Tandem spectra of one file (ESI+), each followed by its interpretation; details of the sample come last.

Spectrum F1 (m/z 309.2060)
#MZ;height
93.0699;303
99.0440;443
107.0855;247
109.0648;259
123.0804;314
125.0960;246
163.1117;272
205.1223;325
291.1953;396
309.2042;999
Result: Composition C18H29O4+; not identified further. (p = 1.00). RT = 239 s.
Peak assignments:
- m/z 309.2042 C18H29O4+ precursor
- m/z 291.1953 C18H27O3+
- m/z 205.1223 C13H17O2+
- m/z 163.1117 C11H15O+
- m/z 125.0960 C8H13O+
- m/z 123.0804 C8H11O+
- m/z 109.0648 C7H9O+
- m/z 107.0855 C8H11+
- m/z 99.0440 C5H7O2+
- m/z 93.0699 C7H9+

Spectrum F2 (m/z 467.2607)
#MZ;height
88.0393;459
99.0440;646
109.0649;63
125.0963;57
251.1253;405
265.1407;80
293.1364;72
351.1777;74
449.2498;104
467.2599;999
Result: C21H35N6O6+ fits the precursor and fragments; [M+H]+ of C21H34N6O6. Structure not assigned. RT = 236 s.
Peak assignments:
- m/z 467.2599 C21H35N6O6+ precursor
- m/z 449.2498 C21H33N6O5+
- m/z 351.1777 C15H23N6O4+
- m/z 293.1364 C12H17N6O3+
- m/z 265.1407 C11H17N6O2+
- m/z 251.1253 C10H15N6O2+
- m/z 125.0963 C8H13O+
- m/z 109.0649 C7H9O+
- m/z 99.0440 C5H7O2+
- m/z 88.0393 C3H6NO2+

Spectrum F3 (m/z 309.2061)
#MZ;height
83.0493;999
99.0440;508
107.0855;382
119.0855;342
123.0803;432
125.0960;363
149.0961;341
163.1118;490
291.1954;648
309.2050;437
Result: Composition C18H29O4+; not identified further. (p = 0.99). RT = 233 s.
Peak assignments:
- m/z 309.2050 C18H29O4+ precursor
- m/z 291.1954 C18H27O3+
- m/z 163.1118 C11H15O+
- m/z 149.0961 C10H13O+
- m/z 125.0960 C8H13O+
- m/z 123.0803 C8H11O+
- m/z 119.0855 C9H11+
- m/z 107.0855 C8H11+
- m/z 99.0440 C5H7O2+
- m/z 83.0493 C5H7O+

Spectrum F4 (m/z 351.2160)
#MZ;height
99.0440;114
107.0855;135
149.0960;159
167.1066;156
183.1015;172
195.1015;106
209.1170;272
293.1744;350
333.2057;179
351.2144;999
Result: Composition C20H31O5+; not identified further. (p = 1.00). RT = 234 s.
Peak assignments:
- m/z 351.2144 C20H31O5+ precursor
- m/z 333.2057 C20H29O4+
- m/z 293.1744 C17H25O4+
- m/z 209.1170 C12H17O3+
- m/z 195.1015 C11H15O3+
- m/z 183.1015 C10H15O3+
- m/z 167.1066 C10H15O2+
- m/z 149.0960 C10H13O+
- m/z 107.0855 C8H11+
- m/z 99.0440 C5H7O2+

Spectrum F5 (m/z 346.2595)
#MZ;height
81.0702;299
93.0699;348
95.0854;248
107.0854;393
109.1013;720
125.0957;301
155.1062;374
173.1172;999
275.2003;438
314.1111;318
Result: Ion C18H36NO5+, likely [M+NH4]+ of C18H32O5; structure open. (p = 0.96). RT = 237 s.
Peak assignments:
- m/z 275.2003 C18H27O2+
- m/z 173.1172 C9H17O3+
- m/z 155.1062 C9H15O2+
- m/z 125.0957 C8H13O+
- m/z 109.1013 C8H13+
- m/z 107.0854 C8H11+
- m/z 95.0854 C7H11+
- m/z 93.0699 C7H9+
- m/z 81.0702 C6H9+

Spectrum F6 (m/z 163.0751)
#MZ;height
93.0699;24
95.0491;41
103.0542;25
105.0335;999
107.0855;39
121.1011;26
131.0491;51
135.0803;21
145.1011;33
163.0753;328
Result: Composition C10H11O2+; not identified further. (p = 1.00). RT = 238 s.
Peak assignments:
- m/z 163.0753 C10H11O2+ precursor
- m/z 131.0491 C9H7O+
- m/z 105.0335 C7H5O+
- m/z 95.0491 C6H7O+

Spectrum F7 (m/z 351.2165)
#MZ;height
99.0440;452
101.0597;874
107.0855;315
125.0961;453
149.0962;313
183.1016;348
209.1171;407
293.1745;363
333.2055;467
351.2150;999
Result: Composition C20H31O5+; not identified further. (p = 1.00). RT = 240 s.
Peak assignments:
- m/z 351.2150 C20H31O5+ precursor
- m/z 333.2055 C20H29O4+
- m/z 293.1745 C17H25O4+
- m/z 209.1171 C12H17O3+
- m/z 183.1016 C10H15O3+
- m/z 149.0962 C10H13O+
- m/z 125.0961 C8H13O+
- m/z 107.0855 C8H11+
- m/z 101.0597 C5H9O2+
- m/z 99.0440 C5H7O2+

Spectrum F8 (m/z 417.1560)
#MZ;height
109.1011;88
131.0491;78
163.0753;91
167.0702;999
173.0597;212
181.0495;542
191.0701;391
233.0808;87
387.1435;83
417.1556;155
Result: Composition C22H25O8+; not identified further. (p = 1.00). RT = 235 s.
Peak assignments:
- m/z 417.1556 C22H25O8+ precursor
- m/z 387.1435 C21H23O7+
- m/z 233.0808 C13H13O4+
- m/z 191.0701 C11H11O3+
- m/z 181.0495 C9H9O4+
- m/z 173.0597 C11H9O2+
- m/z 167.0702 C9H11O3+
- m/z 163.0753 C10H11O2+
- m/z 131.0491 C9H7O+
- m/z 109.1011 C8H13+

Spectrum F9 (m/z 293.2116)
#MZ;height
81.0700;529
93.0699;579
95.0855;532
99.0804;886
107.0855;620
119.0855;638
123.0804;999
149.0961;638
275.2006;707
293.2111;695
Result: Composition C18H29O3+; not identified further. (p = 1.00). RT = 233 s.
Peak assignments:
- m/z 293.2111 C18H29O3+ precursor
- m/z 275.2006 C18H27O2+
- m/z 149.0961 C10H13O+
- m/z 123.0804 C8H11O+
- m/z 119.0855 C9H11+
- m/z 107.0855 C8H11+
- m/z 99.0804 C6H11O+
- m/z 95.0855 C7H11+
- m/z 93.0699 C7H9+
- m/z 81.0700 C6H9+

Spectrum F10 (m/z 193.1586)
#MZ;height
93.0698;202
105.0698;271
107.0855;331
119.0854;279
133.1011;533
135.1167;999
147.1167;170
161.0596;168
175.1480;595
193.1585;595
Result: Composition C13H21O+; not identified further. (p = 1.00). RT = 237 s.
Peak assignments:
- m/z 193.1585 C13H21O+ precursor
- m/z 175.1480 C13H19+
- m/z 147.1167 C11H15+
- m/z 135.1167 C10H15+
- m/z 133.1011 C10H13+
- m/z 119.0854 C9H11+
- m/z 107.0855 C8H11+
- m/z 105.0698 C8H9+
- m/z 93.0698 C7H9+

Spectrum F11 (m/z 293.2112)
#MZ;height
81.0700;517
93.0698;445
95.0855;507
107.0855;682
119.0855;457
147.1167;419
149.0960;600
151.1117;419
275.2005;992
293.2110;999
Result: Composition C18H29O3+; not identified further. Likely class: Fatty Acyls. (p = 1.00). RT = 239 s.
Peak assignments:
- m/z 293.2110 C18H29O3+ precursor
- m/z 275.2005 C18H27O2+
- m/z 151.1117 C10H15O+
- m/z 149.0960 C10H13O+
- m/z 147.1167 C11H15+
- m/z 119.0855 C9H11+
- m/z 107.0855 C8H11+
- m/z 95.0855 C7H11+
- m/z 93.0698 C7H9+
- m/z 81.0700 C6H9+

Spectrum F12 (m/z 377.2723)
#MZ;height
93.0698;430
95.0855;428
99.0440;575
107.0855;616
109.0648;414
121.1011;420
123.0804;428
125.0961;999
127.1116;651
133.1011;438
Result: The ion is best explained as C20H41O4S+. RT = 241 s.
Peak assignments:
- m/z 133.1011 C10H13+
- m/z 127.1116 C8H15O+
- m/z 125.0961 C8H13O+
- m/z 123.0804 C8H11O+
- m/z 121.1011 C9H13+
- m/z 109.0648 C7H9O+
- m/z 107.0855 C8H11+
- m/z 99.0440 C5H7O2+
- m/z 95.0855 C7H11+
- m/z 93.0698 C7H9+

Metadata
Study organism: Homo sapiens
MS platform: Q Exactive
Study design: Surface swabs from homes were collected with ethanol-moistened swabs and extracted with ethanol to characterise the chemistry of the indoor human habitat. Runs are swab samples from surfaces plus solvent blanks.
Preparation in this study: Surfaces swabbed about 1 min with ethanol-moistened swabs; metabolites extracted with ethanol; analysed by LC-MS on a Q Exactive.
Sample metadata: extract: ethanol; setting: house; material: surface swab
Title: Homechem LCMS data
Repository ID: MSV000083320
